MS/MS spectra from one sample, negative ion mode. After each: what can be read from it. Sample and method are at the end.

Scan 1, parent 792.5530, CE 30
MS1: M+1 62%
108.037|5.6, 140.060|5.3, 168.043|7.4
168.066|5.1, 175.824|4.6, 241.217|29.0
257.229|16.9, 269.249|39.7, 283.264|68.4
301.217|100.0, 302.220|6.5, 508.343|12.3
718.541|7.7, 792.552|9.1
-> C45H79NO8P-; most likely C45H80NO8P as [M-H]-. No structure assigned. Elutes at 738 s.
Annotated peaks: m/z 792.552 C45H79NO8P- (precursor); m/z 301.217 C20H29O2-; m/z 283.264 C18H35O2-; m/z 269.249 C17H33O2-; m/z 241.217 C15H29O2-; m/z 168.066 C8H10NO3-; m/z 168.043 C4H11NO4P-

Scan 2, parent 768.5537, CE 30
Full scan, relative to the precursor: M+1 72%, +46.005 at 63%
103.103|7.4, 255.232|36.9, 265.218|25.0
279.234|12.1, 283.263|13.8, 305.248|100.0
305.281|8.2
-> C43H79NO8P-; most likely C43H80NO8P as [M-H]-. No structure assigned. Elutes at 744 s.
Chance of each structure for C43H80NO8P [M-H]-: PE-NMe2(16:0/20:3(5Z,8Z,11Z)), CCCCCCCCC=CCC=CCC=CCCCC(=O)OC(COC(=O)CCCCCCCCCCCCCCC)COP(=O)(O)OCCN(C)C: 0.28; PE-NMe2(20:3(8Z,11Z,14Z)/16:0), CCCCCC=CCC=CCC=CCCCCCCC(=O)OCC(COP(=O)(O)OCCN(C)C)OC(=O)CCCCCCCCCCCCCCC: 0.12; PE-NMe2(18:3(6Z,9Z,12Z)/18:0), CCCCCC=CCC=CCC=CCCCCC(=O)OCC(COP(=O)(O)OCCN(C)C)OC(=O)CCCCCCCCCCCCCCCCC: 0.04; not listed: 0.56
Annotated peaks: m/z 305.248 C20H33O2-; m/z 283.263 C18H35O2-; m/z 265.218 C17H29O2-; m/z 255.232 C16H31O2-

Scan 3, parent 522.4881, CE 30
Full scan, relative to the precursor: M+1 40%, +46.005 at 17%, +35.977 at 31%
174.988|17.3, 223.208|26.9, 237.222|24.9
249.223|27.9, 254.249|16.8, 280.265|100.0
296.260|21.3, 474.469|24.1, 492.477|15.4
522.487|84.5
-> C33H64NO3-; most likely C33H65NO3 as [M-H]-. No structure assigned. Likely class: Sphingolipids. Elutes at 732 s.
Annotated peaks: m/z 522.487 C33H64NO3- (precursor); m/z 492.477 C32H62NO2- (CH2O lost); m/z 474.469 C32H60NO- (CH4O2 lost); m/z 296.260 C18H34NO2-; m/z 280.265 C18H34NO-; m/z 254.249 C16H32NO-; m/z 249.223 C17H29O-; m/z 237.222 C16H29O-

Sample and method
Sample origin: Caenorhabditis elegans
Acquired on: Thermo Orbitrap ID-X Tribrid
Time: day 1 adult
Genotype: wild type
Material: whole worms (day 1 adults)
Method: negative mode lipidomics, C18
Medium: NGM plates with OP50, 51 mM NaCl
Sample metadata: sample source: C.Elegans tissue
Study: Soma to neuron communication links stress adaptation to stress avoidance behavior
